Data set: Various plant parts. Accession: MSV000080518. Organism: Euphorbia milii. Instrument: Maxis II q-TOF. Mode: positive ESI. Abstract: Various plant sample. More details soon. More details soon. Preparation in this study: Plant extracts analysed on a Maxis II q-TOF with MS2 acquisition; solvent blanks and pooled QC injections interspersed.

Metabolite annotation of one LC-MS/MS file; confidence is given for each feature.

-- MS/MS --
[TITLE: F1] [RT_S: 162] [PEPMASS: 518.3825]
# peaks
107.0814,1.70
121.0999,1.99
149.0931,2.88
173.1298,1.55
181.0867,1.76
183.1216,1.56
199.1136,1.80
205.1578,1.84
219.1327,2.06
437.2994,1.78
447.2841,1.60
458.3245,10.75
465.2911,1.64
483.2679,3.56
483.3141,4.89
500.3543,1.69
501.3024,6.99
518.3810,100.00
No confident match or formula.

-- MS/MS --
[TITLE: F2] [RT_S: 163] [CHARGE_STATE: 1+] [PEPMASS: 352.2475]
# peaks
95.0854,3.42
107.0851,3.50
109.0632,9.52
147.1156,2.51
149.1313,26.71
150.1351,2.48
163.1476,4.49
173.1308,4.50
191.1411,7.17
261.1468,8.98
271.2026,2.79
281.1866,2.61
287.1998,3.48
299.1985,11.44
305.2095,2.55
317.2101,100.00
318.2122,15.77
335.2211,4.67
C20H34NO4+; most likely C20H30O4 as [M+NH4]+. No structure assigned.
Peaks: 335.2211 = C20H31O4+ (NH3 lost); 317.2101 = C20H29O3+ (H2O + NH3 lost); 299.1985 = C20H27O2+ (2 H2O + NH3 lost); 191.1411 = C13H19O+; 173.1308 = C13H17+; 163.1476 = C12H19+; 109.0632 = C7H9O+

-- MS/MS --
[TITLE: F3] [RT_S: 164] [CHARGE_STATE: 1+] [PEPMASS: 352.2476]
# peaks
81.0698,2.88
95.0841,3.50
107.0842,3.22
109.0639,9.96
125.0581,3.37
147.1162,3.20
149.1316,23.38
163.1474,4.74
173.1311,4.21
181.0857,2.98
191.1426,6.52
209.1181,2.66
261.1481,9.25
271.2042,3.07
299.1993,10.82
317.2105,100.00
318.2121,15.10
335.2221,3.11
C20H34NO4+; most likely C20H30O4 as [M+NH4]+. No structure assigned.
Peaks: 317.2105 = C20H29O3+ (H2O + NH3 lost); 299.1993 = C20H27O2+ (2 H2O + NH3 lost); 191.1426 = C13H19O+; 173.1311 = C13H17+; 163.1474 = C12H19+; 109.0639 = C7H9O+

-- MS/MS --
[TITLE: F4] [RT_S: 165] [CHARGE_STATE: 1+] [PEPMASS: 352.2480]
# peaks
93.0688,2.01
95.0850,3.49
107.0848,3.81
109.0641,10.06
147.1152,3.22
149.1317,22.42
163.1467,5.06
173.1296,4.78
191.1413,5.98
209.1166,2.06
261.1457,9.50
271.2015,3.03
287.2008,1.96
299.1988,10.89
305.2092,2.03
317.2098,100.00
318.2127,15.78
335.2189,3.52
C20H34NO4+; most likely C20H30O4 as [M+NH4]+. No structure assigned.
Peaks: 317.2098 = C20H29O3+ (H2O + NH3 lost); 299.1988 = C20H27O2+ (2 H2O + NH3 lost); 191.1413 = C13H19O+; 163.1467 = C12H19+; 109.0641 = C7H9O+

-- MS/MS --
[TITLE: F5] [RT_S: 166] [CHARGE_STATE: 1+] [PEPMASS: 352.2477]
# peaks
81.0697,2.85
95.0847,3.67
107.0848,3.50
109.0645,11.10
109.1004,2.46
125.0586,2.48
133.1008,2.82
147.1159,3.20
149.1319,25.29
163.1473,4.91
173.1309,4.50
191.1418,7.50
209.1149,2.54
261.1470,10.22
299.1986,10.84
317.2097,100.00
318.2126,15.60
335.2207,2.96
C20H34NO4+; most likely C20H30O4 as [M+NH4]+. No structure assigned.
Peaks: 317.2097 = C20H29O3+ (H2O + NH3 lost); 299.1986 = C20H27O2+ (2 H2O + NH3 lost); 191.1418 = C13H19O+; 173.1309 = C13H17+; 163.1473 = C12H19+; 109.0645 = C7H9O+

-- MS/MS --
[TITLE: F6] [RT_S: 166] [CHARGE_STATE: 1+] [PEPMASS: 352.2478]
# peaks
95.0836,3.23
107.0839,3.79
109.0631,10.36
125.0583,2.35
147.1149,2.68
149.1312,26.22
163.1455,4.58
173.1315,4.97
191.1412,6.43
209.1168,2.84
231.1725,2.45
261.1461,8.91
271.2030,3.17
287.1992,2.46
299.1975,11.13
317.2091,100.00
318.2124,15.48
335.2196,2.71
C20H34NO4+; most likely C20H30O4 as [M+NH4]+. No structure assigned.
Peaks: 317.2091 = C20H29O3+ (H2O + NH3 lost); 299.1975 = C20H27O2+ (2 H2O + NH3 lost); 191.1412 = C13H19O+; 173.1315 = C13H17+; 109.0631 = C7H9O+

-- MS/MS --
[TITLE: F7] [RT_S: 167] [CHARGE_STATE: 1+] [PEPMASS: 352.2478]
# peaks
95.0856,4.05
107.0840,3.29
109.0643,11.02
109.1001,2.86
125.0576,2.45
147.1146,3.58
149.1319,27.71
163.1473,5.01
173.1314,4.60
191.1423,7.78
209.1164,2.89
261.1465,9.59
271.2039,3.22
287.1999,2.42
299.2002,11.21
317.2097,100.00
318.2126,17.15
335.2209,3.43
C20H34NO4+; most likely C20H30O4 as [M+NH4]+. No structure assigned.
Peaks: 317.2097 = C20H29O3+ (H2O + NH3 lost); 299.2002 = C20H27O2+ (2 H2O + NH3 lost); 191.1423 = C13H19O+; 173.1314 = C13H17+; 163.1473 = C12H19+; 109.0643 = C7H9O+; 95.0856 = C7H11+

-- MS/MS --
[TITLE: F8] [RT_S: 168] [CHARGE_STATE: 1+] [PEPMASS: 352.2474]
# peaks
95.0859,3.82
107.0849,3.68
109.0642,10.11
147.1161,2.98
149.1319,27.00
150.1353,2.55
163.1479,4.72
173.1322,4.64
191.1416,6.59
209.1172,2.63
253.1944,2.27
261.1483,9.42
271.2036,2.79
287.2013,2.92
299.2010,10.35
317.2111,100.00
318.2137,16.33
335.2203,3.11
C20H34NO4+; most likely C20H30O4 as [M+NH4]+. No structure assigned.
Peaks: 317.2111 = C20H29O3+ (H2O + NH3 lost); 299.2010 = C20H27O2+ (2 H2O + NH3 lost); 191.1416 = C13H19O+; 173.1322 = C13H17+; 163.1479 = C12H19+; 109.0642 = C7H9O+

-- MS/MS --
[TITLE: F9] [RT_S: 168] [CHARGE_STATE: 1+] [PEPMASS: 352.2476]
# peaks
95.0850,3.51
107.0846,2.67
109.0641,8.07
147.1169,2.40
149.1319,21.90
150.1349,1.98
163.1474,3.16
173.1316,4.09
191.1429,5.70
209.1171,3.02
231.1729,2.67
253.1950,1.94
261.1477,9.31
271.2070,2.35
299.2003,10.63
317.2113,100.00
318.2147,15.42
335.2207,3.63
C20H34NO4+; most likely C20H30O4 as [M+NH4]+. No structure assigned.
Peaks: 317.2113 = C20H29O3+ (H2O + NH3 lost); 299.2003 = C20H27O2+ (2 H2O + NH3 lost); 191.1429 = C13H19O+; 173.1316 = C13H17+; 109.0641 = C7H9O+

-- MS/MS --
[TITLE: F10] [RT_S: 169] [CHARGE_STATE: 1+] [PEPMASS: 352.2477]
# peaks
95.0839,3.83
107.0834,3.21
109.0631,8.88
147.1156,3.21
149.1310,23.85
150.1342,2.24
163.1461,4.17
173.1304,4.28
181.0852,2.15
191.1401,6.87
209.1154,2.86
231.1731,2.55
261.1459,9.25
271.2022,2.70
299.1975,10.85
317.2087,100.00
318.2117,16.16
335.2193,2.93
C20H34NO4+; most likely C20H30O4 as [M+NH4]+. No structure assigned.
Peaks: 317.2087 = C20H29O3+ (H2O + NH3 lost); 299.1975 = C20H27O2+ (2 H2O + NH3 lost); 173.1304 = C13H17+; 163.1461 = C12H19+; 109.0631 = C7H9O+

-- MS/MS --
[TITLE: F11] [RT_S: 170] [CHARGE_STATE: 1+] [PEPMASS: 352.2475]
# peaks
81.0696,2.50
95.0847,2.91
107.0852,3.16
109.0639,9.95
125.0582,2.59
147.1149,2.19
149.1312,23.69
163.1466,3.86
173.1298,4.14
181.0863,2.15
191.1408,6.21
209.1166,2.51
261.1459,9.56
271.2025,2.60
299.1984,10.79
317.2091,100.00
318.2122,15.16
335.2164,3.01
C20H34NO4+; most likely C20H30O4 as [M+NH4]+. No structure assigned.
Peaks: 317.2091 = C20H29O3+ (H2O + NH3 lost); 299.1984 = C20H27O2+ (2 H2O + NH3 lost); 191.1408 = C13H19O+; 109.0639 = C7H9O+

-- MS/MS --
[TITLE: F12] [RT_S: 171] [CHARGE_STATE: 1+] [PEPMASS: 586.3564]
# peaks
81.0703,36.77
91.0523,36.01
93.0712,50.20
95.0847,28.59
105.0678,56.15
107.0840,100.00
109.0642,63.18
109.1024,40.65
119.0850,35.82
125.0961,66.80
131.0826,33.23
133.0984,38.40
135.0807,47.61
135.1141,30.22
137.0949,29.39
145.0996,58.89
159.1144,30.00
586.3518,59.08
C30H52NO10+; most likely C30H48O10 as [M+NH4]+. No structure assigned.
Peaks: 586.3518 = C30H52NO10+ precursor; 145.0996 = C11H13+; 137.0949 = C9H13O+; 135.0807 = C9H11O+; 125.0961 = C8H13O+; 119.0850 = C9H11+; 109.1024 = C8H13+; 109.0642 = C7H9O+; 107.0840 = C8H11+; 105.0678 = C8H9+; 95.0847 = C7H11+; 93.0712 = C7H9+; 91.0523 = C7H7+; 81.0703 = C6H9+

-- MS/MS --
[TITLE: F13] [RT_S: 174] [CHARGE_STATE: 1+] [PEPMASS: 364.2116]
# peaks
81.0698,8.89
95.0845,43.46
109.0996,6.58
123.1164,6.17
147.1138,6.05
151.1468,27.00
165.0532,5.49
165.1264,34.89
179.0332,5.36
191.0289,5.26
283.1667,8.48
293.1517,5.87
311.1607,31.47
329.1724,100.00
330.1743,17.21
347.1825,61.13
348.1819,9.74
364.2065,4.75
C20H30NO5+; most likely C20H26O5 as [M+NH4]+. No structure assigned.
Peaks: 348.1819 = C19H26NO5+ (CH4 lost); 347.1825 = C20H27O5+ (NH3 lost); 329.1724 = C20H25O4+ (H2O + NH3 lost); 311.1607 = C20H23O3+ (2 H2O + NH3 lost); 293.1517 = C20H21O2+ (H9NO3 lost); 283.1667 = C19H23O2+ (CH7NO3 lost); 179.0332 = C9H7O4+; 165.1264 = C11H17O+; 165.0532 = C9H9O3+; 151.1468 = C11H19+; 123.1164 = C9H15+; 109.0996 = C8H13+; 95.0845 = C7H11+; 81.0698 = C6H9+

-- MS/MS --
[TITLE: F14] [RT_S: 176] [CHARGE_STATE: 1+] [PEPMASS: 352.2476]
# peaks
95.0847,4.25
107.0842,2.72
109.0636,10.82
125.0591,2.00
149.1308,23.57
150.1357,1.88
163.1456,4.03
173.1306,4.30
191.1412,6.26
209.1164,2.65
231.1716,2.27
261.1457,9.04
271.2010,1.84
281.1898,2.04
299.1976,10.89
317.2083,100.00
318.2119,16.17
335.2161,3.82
C20H34NO4+; most likely C20H30O4 as [M+NH4]+. No structure assigned.
Peaks: 317.2083 = C20H29O3+ (H2O + NH3 lost); 299.1976 = C20H27O2+ (2 H2O + NH3 lost); 191.1412 = C13H19O+; 173.1306 = C13H17+; 109.0636 = C7H9O+; 95.0847 = C7H11+

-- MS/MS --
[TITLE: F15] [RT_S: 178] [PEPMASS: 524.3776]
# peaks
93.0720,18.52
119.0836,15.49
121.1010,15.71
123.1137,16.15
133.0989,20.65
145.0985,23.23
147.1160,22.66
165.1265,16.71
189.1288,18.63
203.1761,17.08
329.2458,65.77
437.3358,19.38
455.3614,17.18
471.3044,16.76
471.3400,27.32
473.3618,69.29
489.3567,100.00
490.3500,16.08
No annotation.

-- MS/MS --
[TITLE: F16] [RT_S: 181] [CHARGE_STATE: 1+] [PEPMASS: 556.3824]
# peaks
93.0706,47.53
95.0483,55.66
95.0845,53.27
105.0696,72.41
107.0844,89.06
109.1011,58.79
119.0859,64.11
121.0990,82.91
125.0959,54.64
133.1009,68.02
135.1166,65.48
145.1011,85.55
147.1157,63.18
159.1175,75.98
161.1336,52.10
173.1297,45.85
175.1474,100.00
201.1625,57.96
C30H54NO8+; most likely C30H50O8 as [M+NH4]+. No structure assigned. Class: Prenol lipids.
Peaks: 201.1625 = C15H21+; 175.1474 = C13H19+; 159.1175 = C12H15+; 147.1157 = C11H15+; 145.1011 = C11H13+; 135.1166 = C10H15+; 125.0959 = C8H13O+; 119.0859 = C9H11+; 109.1011 = C8H13+; 107.0844 = C8H11+; 105.0696 = C8H9+; 95.0845 = C7H11+; 95.0483 = C6H7O+; 93.0706 = C7H9+

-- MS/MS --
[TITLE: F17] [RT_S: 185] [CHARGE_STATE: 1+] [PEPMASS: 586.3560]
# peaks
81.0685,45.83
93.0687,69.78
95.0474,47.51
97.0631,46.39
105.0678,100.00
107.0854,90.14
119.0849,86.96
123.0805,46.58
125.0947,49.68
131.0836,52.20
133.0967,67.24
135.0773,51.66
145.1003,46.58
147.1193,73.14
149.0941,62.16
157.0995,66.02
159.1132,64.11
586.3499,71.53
The ion is C30H52NO10+.
Peaks: 157.0995 = C12H13+; 149.0941 = C10H13O+; 145.1003 = C11H13+; 131.0836 = C10H11+; 125.0947 = C8H13O+; 123.0805 = C8H11O+; 119.0849 = C9H11+; 107.0854 = C8H11+; 105.0678 = C8H9+; 97.0631 = C6H9O+; 95.0474 = C6H7O+; 93.0687 = C7H9+; 81.0685 = C6H9+

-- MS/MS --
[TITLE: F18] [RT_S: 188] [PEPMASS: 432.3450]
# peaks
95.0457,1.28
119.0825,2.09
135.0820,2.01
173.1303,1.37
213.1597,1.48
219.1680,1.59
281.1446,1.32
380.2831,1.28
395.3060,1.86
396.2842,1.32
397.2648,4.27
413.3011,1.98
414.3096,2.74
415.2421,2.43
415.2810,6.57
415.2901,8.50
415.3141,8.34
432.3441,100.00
No confident match or formula.

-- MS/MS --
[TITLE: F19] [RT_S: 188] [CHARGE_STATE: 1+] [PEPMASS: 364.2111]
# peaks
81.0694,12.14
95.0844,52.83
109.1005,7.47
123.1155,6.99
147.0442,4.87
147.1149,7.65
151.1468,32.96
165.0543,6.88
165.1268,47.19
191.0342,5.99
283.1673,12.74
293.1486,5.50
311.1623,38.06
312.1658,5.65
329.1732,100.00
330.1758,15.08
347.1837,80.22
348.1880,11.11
C20H30NO5+; most likely C20H26O5 as [M+NH4]+. No structure assigned.
Peaks: 347.1837 = C20H27O5+ (NH3 lost); 329.1732 = C20H25O4+ (H2O + NH3 lost); 311.1623 = C20H23O3+ (2 H2O + NH3 lost); 283.1673 = C19H23O2+ (CH7NO3 lost); 191.0342 = C10H7O4+; 165.1268 = C11H17O+; 165.0543 = C9H9O3+; 151.1468 = C11H19+; 147.1149 = C11H15+; 147.0442 = C9H7O2+; 123.1155 = C9H15+; 109.1005 = C8H13+; 95.0844 = C7H11+; 81.0694 = C6H9+

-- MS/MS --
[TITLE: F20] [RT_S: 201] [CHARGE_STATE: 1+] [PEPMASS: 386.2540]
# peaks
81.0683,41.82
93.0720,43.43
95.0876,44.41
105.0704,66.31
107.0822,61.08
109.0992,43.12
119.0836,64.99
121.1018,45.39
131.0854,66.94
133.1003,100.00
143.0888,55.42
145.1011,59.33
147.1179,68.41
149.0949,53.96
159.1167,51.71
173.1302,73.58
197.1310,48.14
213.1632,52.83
Ion formula probably C20H36NO6+.
Peaks: 197.1310 = C15H17+; 173.1302 = C13H17+; 159.1167 = C12H15+; 149.0949 = C10H13O+; 147.1179 = C11H15+; 145.1011 = C11H13+; 131.0854 = C10H11+; 119.0836 = C9H11+; 109.0992 = C8H13+; 105.0704 = C8H9+; 81.0683 = C6H9+
